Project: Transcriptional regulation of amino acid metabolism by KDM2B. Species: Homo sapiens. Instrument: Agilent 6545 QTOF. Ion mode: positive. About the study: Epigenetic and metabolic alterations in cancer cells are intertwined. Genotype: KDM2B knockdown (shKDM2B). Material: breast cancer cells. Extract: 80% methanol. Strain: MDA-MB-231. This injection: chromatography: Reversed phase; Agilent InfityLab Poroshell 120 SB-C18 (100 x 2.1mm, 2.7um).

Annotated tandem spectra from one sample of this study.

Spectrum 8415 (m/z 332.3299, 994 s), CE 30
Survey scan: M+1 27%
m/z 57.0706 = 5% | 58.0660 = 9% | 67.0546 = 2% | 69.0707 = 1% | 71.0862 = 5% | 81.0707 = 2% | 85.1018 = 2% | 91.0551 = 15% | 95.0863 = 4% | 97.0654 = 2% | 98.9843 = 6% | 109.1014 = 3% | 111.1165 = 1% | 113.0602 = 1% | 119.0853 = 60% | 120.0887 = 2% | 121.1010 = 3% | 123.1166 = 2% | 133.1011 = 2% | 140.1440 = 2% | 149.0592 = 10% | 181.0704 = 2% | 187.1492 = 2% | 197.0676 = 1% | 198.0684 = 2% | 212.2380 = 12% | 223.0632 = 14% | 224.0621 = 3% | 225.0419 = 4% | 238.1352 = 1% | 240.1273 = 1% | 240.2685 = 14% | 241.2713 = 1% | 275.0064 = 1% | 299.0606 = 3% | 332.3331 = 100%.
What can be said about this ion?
Ion formula C23H42N+; adduct and structure open. Estimated probability 0.91.
Fragment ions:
  57.0706 C4H9+
  58.0660 C3H8N+
  71.0862 C5H11+
  91.0551 C7H7+
  95.0863 C7H11+
  109.1014 C8H13+
  119.0853 C9H11+
  121.1010 C9H13+
  123.1166 C9H15+
  212.2380 C14H30N+
  240.2685 C16H34N+ loss of C7H8
  332.3331 C23H42N+ (precursor)

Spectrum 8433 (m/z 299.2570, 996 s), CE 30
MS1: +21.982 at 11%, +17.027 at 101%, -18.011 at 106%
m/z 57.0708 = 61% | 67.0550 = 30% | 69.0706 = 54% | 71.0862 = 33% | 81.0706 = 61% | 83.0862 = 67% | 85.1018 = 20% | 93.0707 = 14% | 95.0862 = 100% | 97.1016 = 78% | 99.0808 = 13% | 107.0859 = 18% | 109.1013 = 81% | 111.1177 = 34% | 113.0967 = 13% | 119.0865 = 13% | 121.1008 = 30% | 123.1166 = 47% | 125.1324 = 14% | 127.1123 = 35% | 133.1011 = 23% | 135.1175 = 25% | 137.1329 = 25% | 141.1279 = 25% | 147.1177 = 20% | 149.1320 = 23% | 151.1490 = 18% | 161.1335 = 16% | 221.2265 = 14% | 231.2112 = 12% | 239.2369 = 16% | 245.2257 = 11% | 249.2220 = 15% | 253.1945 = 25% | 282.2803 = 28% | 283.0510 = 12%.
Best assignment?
Ion formula C18H35O3+; adduct and structure open. Estimated probability 1.00.
Fragment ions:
  57.0708 C4H9+
  67.0550 C5H7+
  69.0706 C5H9+
  71.0862 C5H11+
  81.0706 C6H9+
  83.0862 C6H11+
  85.1018 C6H13+
  93.0707 C7H9+
  95.0862 C7H11+
  97.1016 C7H13+
  99.0808 C6H11O+
  107.0859 C8H11+
  109.1013 C8H13+
  111.1177 C8H15+
  113.0967 C7H13O+
  119.0865 C9H11+
  121.1008 C9H13+
  123.1166 C9H15+
  125.1324 C9H17+
  127.1123 C8H15O+
  133.1011 C10H13+
  135.1175 C10H15+
  137.1329 C10H17+
  141.1279 C9H17O+
  147.1177 C11H15+
  151.1490 C11H19+
  161.1335 C12H17+
  221.2265 C16H29+ loss of C2H6O3
  231.2112 C17H27+ loss of CH8O3
  239.2369 C16H31O+ loss of C2H4O2
  249.2220 C17H29O+ loss of CH6O2

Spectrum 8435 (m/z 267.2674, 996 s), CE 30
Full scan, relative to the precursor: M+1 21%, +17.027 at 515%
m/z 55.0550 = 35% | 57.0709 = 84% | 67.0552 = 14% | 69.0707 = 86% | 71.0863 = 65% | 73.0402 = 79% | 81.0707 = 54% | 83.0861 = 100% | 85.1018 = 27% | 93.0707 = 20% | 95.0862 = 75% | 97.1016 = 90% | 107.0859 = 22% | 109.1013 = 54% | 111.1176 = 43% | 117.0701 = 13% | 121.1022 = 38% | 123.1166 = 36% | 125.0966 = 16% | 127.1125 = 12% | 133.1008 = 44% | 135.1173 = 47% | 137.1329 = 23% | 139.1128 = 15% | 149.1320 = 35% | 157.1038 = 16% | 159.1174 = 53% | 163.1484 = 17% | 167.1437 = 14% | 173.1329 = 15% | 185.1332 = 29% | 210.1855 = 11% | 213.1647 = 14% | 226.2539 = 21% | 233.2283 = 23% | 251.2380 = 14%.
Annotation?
Ion formula C18H35O+; adduct and structure open. Estimated probability 0.99.
Fragment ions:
  55.0550 C4H7+
  57.0709 C4H9+
  67.0552 C5H7+
  69.0707 C5H9+
  71.0863 C5H11+
  81.0707 C6H9+
  83.0861 C6H11+
  85.1018 C6H13+
  93.0707 C7H9+
  95.0862 C7H11+
  97.1016 C7H13+
  107.0859 C8H11+
  109.1013 C8H13+
  111.1176 C8H15+
  121.1022 C9H13+
  123.1166 C9H15+
  125.0966 C8H13O+
  127.1125 C8H15O+
  135.1173 C10H15+
  137.1329 C10H17+
  139.1128 C9H15O+
  167.1437 C11H19O+
  251.2380 C17H31O+ loss of CH4

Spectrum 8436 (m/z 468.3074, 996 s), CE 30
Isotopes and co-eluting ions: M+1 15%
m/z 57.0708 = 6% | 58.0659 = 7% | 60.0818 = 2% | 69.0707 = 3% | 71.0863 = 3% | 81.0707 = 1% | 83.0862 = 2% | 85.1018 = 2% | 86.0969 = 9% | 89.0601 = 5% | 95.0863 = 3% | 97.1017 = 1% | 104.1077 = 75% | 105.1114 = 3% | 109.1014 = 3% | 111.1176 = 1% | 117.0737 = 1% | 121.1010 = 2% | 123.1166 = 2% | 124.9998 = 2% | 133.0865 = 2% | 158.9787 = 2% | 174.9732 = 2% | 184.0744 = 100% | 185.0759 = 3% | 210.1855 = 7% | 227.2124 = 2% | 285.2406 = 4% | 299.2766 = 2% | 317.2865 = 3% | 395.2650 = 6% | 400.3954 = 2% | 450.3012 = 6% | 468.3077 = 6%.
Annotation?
Level 3: LPC 14:0 | C22H46NO7P | [M+H]+.
Fragment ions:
  57.0708 C4H9+
  58.0659 C3H8N+
  86.0969 C5H12N+
  89.0601 C4H9O2+
  104.1077 C5H14NO+
  184.0744 C5H15NO4P+
  210.1855 C13H24NO+
  450.3012 C22H45NO6P+ loss of H2O
  468.3077 C22H47NO7P+ (precursor)

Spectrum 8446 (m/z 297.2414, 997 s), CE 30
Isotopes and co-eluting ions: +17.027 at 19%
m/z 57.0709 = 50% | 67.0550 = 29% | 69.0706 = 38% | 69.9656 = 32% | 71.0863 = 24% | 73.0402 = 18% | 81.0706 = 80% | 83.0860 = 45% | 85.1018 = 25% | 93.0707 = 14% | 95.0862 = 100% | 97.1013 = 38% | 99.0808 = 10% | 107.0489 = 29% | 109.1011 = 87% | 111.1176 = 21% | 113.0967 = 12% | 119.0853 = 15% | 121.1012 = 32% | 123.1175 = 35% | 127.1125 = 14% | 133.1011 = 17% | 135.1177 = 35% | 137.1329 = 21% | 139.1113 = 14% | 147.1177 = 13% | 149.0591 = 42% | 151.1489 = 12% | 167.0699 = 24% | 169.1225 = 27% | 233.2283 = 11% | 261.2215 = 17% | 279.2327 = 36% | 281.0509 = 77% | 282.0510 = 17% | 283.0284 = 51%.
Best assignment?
Ion formula C18H33O3+; adduct and structure open. Estimated probability 1.00.
Fragment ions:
  57.0709 C4H9+
  67.0550 C5H7+
  69.0706 C5H9+
  71.0863 C5H11+
  81.0706 C6H9+
  83.0860 C6H11+
  85.1018 C6H13+
  93.0707 C7H9+
  95.0862 C7H11+
  97.1013 C7H13+
  99.0808 C6H11O+
  107.0489 C7H7O+
  109.1011 C8H13+
  111.1176 C8H15+
  113.0967 C7H13O+
  119.0853 C9H11+
  121.1012 C9H13+
  123.1175 C9H15+
  127.1125 C8H15O+
  133.1011 C10H13+
  135.1177 C10H15+
  137.1329 C10H17+
  139.1113 C9H15O+
  147.1177 C11H15+
  151.1489 C11H19+
  169.1225 C10H17O2+
  261.2215 C18H29O+ loss of 2 H2O
  279.2327 C18H31O2+ loss of H2O

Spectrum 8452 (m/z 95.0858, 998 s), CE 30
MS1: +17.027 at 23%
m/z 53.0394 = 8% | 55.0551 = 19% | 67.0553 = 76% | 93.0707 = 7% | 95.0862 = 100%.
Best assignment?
Ion formula C7H11+; adduct and structure open. Possibly formed in the source. Estimated probability 1.00.
Fragment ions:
  53.0394 C4H5+ loss of C3H6
  55.0551 C4H7+ loss of C3H4
  67.0553 C5H7+ loss of C2H4
  95.0862 C7H11+ (precursor)

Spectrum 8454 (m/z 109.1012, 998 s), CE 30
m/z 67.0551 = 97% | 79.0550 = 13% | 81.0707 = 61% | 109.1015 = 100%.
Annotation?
Ion formula C8H13+; adduct and structure open. Possibly formed in the source. Estimated probability 1.00.
Fragment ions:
  67.0551 C5H7+ loss of C3H6
  79.0550 C6H7+ loss of C2H6
  81.0707 C6H9+ loss of C2H4
  109.1015 C8H13+ (precursor)

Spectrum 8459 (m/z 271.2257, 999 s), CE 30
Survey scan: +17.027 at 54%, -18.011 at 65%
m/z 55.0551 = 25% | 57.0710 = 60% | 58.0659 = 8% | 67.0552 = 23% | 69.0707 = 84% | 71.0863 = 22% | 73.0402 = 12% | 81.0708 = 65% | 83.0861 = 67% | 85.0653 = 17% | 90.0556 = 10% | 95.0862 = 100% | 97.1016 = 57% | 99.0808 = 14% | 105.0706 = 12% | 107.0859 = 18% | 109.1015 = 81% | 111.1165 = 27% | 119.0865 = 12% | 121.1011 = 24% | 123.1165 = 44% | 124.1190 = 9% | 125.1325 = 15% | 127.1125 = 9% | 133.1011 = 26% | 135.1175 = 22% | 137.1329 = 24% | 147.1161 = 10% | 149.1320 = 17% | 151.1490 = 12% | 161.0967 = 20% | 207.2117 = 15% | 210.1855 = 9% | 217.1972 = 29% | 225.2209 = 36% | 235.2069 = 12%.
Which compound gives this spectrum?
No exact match. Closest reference: 8-hydroxy-8-(3-octyloxiran-2-yl)octanoic acid, CCCCCCCCC1OC1C(O)CCCCCCC(=O)O ([M+H]+ 315.2530), shifted by -44.0262 (-C2H4O). Formula C16H30O3, [M+H]+. The formula is firmer than the structure.
Fragment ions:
  55.0551 C4H7+
  57.0710 C4H9+
  67.0552 C5H7+
  69.0707 C5H9+
  71.0863 C5H11+
  81.0708 C6H9+
  83.0861 C6H11+
  95.0862 C7H11+
  97.1016 C7H13+
  105.0706 C8H9+
  107.0859 C8H11+
  109.1015 C8H13+
  111.1165 C8H15+
  121.1011 C9H13+
  123.1165 C9H15+
  133.1011 C10H13+
  135.1175 C10H15+
  137.1329 C10H17+
  235.2069 C16H27O+ loss of 2 H2O

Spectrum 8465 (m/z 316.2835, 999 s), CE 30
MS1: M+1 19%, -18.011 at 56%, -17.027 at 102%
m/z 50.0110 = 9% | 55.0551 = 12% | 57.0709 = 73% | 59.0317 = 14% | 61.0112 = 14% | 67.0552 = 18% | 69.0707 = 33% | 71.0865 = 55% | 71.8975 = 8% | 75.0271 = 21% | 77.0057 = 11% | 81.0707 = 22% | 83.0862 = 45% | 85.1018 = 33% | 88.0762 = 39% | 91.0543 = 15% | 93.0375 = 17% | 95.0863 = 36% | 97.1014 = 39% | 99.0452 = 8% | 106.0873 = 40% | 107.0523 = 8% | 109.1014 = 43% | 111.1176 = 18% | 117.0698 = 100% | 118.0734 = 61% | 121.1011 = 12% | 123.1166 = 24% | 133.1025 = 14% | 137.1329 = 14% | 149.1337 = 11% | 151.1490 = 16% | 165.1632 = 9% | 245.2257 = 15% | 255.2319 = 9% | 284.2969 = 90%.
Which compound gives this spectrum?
Ion formula C18H38NO3+; adduct and structure open. Estimated probability 0.92.
Fragment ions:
  55.0551 C4H7+
  57.0709 C4H9+
  67.0552 C5H7+
  69.0707 C5H9+
  71.0865 C5H11+
  81.0707 C6H9+
  83.0862 C6H11+
  85.1018 C6H13+
  91.0543 C7H7+
  95.0863 C7H11+
  97.1014 C7H13+
  99.0452 C5H7O2+
  109.1014 C8H13+
  111.1176 C8H15+
  117.0698 C9H9+
  121.1011 C9H13+
  123.1166 C9H15+
  133.1025 C10H13+
  137.1329 C10H17+
  149.1337 C11H17+
  151.1490 C11H19+
  255.2319 C16H31O2+ loss of C2H7NO

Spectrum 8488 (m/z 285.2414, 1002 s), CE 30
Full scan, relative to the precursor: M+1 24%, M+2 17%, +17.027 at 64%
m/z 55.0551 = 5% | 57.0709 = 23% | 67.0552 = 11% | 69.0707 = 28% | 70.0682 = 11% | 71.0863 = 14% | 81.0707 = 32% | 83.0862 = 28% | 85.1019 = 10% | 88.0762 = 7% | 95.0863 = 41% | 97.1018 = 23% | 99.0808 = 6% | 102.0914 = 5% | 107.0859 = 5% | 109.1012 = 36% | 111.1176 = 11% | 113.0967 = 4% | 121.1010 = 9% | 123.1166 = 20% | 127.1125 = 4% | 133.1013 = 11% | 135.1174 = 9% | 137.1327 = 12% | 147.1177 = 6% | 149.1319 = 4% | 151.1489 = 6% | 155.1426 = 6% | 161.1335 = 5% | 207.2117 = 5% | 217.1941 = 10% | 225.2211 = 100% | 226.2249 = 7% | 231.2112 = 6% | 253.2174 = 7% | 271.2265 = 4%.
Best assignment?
Ion C17H33O3+, likely [M+H]+ of C17H32O3; structure open. Estimated probability 0.97.
Fragment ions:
  55.0551 C4H7+
  57.0709 C4H9+
  67.0552 C5H7+
  69.0707 C5H9+
  71.0863 C5H11+
  81.0707 C6H9+
  83.0862 C6H11+
  85.1019 C6H13+
  95.0863 C7H11+
  97.1018 C7H13+
  99.0808 C6H11O+
  107.0859 C8H11+
  109.1012 C8H13+
  111.1176 C8H15+
  113.0967 C7H13O+
  121.1010 C9H13+
  123.1166 C9H15+
  127.1125 C8H15O+
  133.1013 C10H13+
  135.1174 C10H15+
  137.1327 C10H17+
  147.1177 C11H15+
  151.1489 C11H19+
  155.1426 C10H19O+
  207.2117 C15H27+ loss of C2H6O3
  225.2211 C15H29O+ loss of C2H4O2
  231.2112 C17H27+ loss of 3 H2O
  253.2174 C16H29O2+ loss of CH4O

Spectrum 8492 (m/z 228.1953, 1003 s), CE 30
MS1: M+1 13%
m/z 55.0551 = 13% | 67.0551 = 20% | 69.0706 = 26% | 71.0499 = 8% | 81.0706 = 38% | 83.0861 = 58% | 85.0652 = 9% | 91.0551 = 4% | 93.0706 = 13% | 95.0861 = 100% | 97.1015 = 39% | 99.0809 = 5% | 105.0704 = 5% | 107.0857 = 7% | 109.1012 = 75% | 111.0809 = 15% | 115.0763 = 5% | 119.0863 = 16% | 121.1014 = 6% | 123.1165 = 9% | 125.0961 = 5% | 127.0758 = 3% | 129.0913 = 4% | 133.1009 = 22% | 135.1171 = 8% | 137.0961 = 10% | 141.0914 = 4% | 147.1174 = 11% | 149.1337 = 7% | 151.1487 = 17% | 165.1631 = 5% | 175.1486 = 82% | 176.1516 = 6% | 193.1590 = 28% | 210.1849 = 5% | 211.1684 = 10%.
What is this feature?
Ion formula C13H26NO2+; adduct and structure open. Estimated probability 1.00.
Fragment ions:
  55.0551 C4H7+
  67.0551 C5H7+
  69.0706 C5H9+
  71.0499 C4H7O+
  81.0706 C6H9+
  83.0861 C6H11+
  85.0652 C5H9O+
  91.0551 C7H7+
  93.0706 C7H9+
  95.0861 C7H11+
  97.1015 C7H13+
  99.0809 C6H11O+
  105.0704 C8H9+
  107.0857 C8H11+
  109.1012 C8H13+
  111.0809 C7H11O+
  115.0763 C6H11O2+
  119.0863 C9H11+
  121.1014 C9H13+
  123.1165 C9H15+
  125.0961 C8H13O+
  133.1009 C10H13+ loss of C3H13NO2
  135.1171 C10H15+ loss of C3H11NO2
  147.1174 C11H15+ loss of C2H11NO2
  149.1337 C11H17+ loss of C2H9NO2
  151.1487 C11H19+ loss of C2H7NO2
  175.1486 C13H19+ loss of 2 H2O + NH3
  193.1590 C13H21O+ loss of H2O + NH3

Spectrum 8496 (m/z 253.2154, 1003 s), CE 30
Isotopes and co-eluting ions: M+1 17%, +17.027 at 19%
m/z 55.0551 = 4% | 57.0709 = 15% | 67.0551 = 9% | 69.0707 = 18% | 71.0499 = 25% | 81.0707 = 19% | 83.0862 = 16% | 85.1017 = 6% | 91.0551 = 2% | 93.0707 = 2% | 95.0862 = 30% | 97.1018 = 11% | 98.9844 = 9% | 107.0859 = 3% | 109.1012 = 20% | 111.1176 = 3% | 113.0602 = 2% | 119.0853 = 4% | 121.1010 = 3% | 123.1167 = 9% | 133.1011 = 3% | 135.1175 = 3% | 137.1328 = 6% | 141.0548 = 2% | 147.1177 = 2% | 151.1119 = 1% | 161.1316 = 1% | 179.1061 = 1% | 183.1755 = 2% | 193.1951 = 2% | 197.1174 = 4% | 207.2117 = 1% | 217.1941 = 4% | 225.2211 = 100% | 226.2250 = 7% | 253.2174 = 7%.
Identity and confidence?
Ion formula C16H29O2+; adduct and structure open. Estimated probability 1.00.
Fragment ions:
  55.0551 C4H7+
  57.0709 C4H9+
  67.0551 C5H7+
  69.0707 C5H9+
  71.0499 C4H7O+
  81.0707 C6H9+
  83.0862 C6H11+
  85.1017 C6H13+
  95.0862 C7H11+
  97.1018 C7H13+
  109.1012 C8H13+
  123.1167 C9H15+
  137.1328 C10H17+
  225.2211 C15H29O+ loss of CO
  253.2174 C16H29O2+ (precursor)

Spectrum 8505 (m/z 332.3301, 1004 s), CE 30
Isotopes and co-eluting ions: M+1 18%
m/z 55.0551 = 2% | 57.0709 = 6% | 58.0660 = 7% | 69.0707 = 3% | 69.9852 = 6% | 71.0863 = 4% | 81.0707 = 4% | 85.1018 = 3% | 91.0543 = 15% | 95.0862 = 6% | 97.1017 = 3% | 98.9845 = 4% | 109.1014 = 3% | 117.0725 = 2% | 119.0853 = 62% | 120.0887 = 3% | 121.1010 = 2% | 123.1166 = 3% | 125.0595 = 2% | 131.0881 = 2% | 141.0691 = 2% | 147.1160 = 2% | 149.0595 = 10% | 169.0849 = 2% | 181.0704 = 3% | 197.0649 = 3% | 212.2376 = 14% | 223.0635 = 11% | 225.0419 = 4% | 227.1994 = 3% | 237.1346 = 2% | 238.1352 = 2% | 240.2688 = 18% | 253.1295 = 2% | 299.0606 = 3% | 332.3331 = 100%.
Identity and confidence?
Ion formula C23H42N+; adduct and structure open. Estimated probability 0.93.
Fragment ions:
  57.0709 C4H9+
  58.0660 C3H8N+
  69.0707 C5H9+
  71.0863 C5H11+
  81.0707 C6H9+
  85.1018 C6H13+
  91.0543 C7H7+
  95.0862 C7H11+
  97.1017 C7H13+
  109.1014 C8H13+
  119.0853 C9H11+
  123.1166 C9H15+
  212.2376 C14H30N+
  240.2688 C16H34N+ loss of C7H8
  332.3331 C23H42N+ (precursor)

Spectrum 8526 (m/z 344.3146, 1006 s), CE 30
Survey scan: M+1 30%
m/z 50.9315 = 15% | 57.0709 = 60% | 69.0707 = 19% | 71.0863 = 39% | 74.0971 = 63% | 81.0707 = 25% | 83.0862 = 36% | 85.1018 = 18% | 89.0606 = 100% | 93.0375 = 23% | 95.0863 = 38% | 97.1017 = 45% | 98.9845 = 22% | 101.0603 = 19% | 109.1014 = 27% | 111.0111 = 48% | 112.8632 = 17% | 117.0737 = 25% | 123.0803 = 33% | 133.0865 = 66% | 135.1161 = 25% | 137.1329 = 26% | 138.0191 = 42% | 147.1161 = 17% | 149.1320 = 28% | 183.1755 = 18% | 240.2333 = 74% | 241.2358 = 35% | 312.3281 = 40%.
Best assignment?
Ion formula C20H42NO3+; adduct and structure open. Estimated probability 0.93.
Fragment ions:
  57.0709 C4H9+
  69.0707 C5H9+
  71.0863 C5H11+
  81.0707 C6H9+
  83.0862 C6H11+
  85.1018 C6H13+
  95.0863 C7H11+
  97.1017 C7H13+
  101.0603 C5H9O2+
  109.1014 C8H13+
  123.0803 C8H11O+
  137.1329 C10H17+
  183.1755 C12H23O+
  240.2333 C15H30NO+

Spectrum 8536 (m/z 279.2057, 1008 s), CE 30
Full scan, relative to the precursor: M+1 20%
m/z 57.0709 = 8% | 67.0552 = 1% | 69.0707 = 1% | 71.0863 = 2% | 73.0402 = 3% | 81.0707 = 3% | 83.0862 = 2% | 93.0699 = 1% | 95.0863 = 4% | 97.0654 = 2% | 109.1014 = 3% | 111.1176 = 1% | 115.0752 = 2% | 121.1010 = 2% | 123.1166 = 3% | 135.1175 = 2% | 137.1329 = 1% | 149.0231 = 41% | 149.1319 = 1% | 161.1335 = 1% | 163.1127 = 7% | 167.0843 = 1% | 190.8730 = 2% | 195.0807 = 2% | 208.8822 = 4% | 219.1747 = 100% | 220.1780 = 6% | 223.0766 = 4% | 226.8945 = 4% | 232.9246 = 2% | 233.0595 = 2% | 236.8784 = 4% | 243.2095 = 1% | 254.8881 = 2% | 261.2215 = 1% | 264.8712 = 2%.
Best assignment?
Ion C16H27N2O2+, likely [M+H]+ of C16H26N2O2; structure open. Estimated probability 0.97.
Structure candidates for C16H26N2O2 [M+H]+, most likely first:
  (3,5-ditert-butyl-4-hydroxyphenyl)methylurea, CC(C)(C)c1cc(CNC(N)=O)cc(C(C)(C)C)c1O, p=0.26
  CN(Cc1cc(C(C)(C)C)c(O)c(C(C)(C)C)c1)N=O (in silico), p=0.12
  other, p=0.62
Fragment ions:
  57.0709 C4H9+
  163.1127 C11H15O+
  219.1747 C15H23O+ loss of CH4N2O

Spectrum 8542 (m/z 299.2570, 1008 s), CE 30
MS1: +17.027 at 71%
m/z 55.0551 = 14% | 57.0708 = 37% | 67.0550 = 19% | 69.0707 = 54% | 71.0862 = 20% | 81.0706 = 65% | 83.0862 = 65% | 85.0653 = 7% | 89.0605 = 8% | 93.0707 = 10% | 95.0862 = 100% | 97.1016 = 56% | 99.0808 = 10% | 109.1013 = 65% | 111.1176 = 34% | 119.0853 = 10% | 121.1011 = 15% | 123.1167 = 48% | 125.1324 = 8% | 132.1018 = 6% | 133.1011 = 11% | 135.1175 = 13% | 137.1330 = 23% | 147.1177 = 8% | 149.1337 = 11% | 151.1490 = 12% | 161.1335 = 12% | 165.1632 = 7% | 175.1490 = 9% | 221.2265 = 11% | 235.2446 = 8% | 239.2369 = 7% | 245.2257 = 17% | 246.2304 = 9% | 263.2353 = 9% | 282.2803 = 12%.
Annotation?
Ion formula C18H35O3+; adduct and structure open. Estimated probability 1.00.
Fragment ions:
  55.0551 C4H7+
  57.0708 C4H9+
  67.0550 C5H7+
  69.0707 C5H9+
  71.0862 C5H11+
  81.0706 C6H9+
  83.0862 C6H11+
  85.0653 C5H9O+
  93.0707 C7H9+
  95.0862 C7H11+
  97.1016 C7H13+
  99.0808 C6H11O+
  109.1013 C8H13+
  111.1176 C8H15+
  119.0853 C9H11+
  121.1011 C9H13+
  123.1167 C9H15+
  125.1324 C9H17+
  133.1011 C10H13+
  135.1175 C10H15+
  137.1330 C10H17+
  147.1177 C11H15+
  149.1337 C11H17+
  151.1490 C11H19+
  161.1335 C12H17+
  221.2265 C16H29+ loss of C2H6O3
  239.2369 C16H31O+ loss of C2H4O2

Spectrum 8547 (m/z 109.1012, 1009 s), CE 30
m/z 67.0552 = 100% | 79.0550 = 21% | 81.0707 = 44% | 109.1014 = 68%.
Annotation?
Ion formula C8H13+; adduct and structure open. Possibly formed in the source. Estimated probability 1.00.
Fragment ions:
  67.0552 C5H7+ loss of C3H6
  79.0550 C6H7+ loss of C2H6
  81.0707 C6H9+ loss of C2H4
  109.1014 C8H13+ (precursor)

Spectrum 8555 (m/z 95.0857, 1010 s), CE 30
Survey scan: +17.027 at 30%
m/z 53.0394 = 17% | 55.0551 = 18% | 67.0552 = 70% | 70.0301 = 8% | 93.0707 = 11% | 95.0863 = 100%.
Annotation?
Ion formula C7H11+; adduct and structure open. Possibly formed in the source. Estimated probability 1.00.
Fragment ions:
  53.0394 C4H5+ loss of C3H6
  55.0551 C4H7+ loss of C3H4
  67.0552 C5H7+ loss of C2H4
  95.0863 C7H11+ (precursor)
